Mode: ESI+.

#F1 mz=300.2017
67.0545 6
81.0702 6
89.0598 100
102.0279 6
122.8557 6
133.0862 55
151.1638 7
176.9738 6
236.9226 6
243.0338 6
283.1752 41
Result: [M+NH4]+ of C12H26O7: Hexaethylene glycol, OCCOCCOCCOCCOCCOCCO, or an isomer much like it. Class: Organooxygen compounds. (p = 0.91). Retention time: 1.9 min.
Assigned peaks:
283.1752 = C12H27O7+ (NH3 lost)
133.0862 = C6H13O3+
89.0598 = C4H9O2+
81.0702 = C6H9+
67.0545 = C5H7+
Possible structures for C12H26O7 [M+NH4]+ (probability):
45% Hexaethylene glycol, OCCOCCOCCOCCOCCOCCO
55% not listed

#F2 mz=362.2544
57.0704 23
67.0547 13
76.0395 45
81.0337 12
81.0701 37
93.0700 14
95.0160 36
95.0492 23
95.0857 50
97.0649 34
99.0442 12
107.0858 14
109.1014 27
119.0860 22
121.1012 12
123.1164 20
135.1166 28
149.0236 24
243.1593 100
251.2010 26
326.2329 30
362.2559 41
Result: C18H36NO6+; most likely C18H35NO6 as [M+H]+. No structure assigned. Class: Carboxylic acids and derivatives. (p = 0.90). Retention time: 2.1 min.
Assigned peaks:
362.2559 = C18H36NO6+ precursor
326.2329 = C18H32NO4+ (2 H2O lost)
251.2010 = C16H27O2+
243.1593 = C13H23O4+
149.0236 = C8H5O3+
135.1166 = C10H15+
123.1164 = C9H15+
121.1012 = C9H13+
119.0860 = C9H11+
109.1014 = C8H13+
107.0858 = C8H11+
99.0442 = C5H7O2+
97.0649 = C6H9O+
95.0857 = C7H11+
95.0492 = C6H7O+
93.0700 = C7H9+
81.0701 = C6H9+
81.0337 = C5H5O+
76.0395 = C2H6NO2+
67.0547 = C5H7+
57.0704 = C4H9+
Possible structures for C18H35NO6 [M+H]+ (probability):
18% O=C(O)CNC(=O)CCCCCCCC(O)C(O)CCCCCCO (in silico)
82% not listed

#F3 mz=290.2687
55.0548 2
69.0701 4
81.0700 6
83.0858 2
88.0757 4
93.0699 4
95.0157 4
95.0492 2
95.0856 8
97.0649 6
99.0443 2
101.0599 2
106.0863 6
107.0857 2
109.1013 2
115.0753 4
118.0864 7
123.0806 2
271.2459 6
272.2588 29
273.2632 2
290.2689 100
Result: Ion formula probably C16H36NO3+. (p = 0.82). Retention time: 2.1 min.
Assigned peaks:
290.2689 = C16H36NO3+ precursor
272.2588 = C16H34NO2+ (H2O lost)
123.0806 = C8H11O+
118.0864 = C5H12NO2+
115.0753 = C6H11O2+
109.1013 = C8H13+
107.0857 = C8H11+
106.0863 = C4H12NO2+
101.0599 = C5H9O2+
99.0443 = C5H7O2+
97.0649 = C6H9O+
95.0856 = C7H11+
95.0492 = C6H7O+
93.0699 = C7H9+
88.0757 = C4H10NO+
83.0858 = C6H11+
81.0700 = C6H9+
69.0701 = C5H9+
55.0548 = C4H7+

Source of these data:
Sample origin: Rattus norvegicus
Acquired on: maXis
Material: feces
Method: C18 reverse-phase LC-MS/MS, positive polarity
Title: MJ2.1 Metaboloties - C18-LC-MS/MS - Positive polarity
Keywords: MJ2.1 metabolites
Accession: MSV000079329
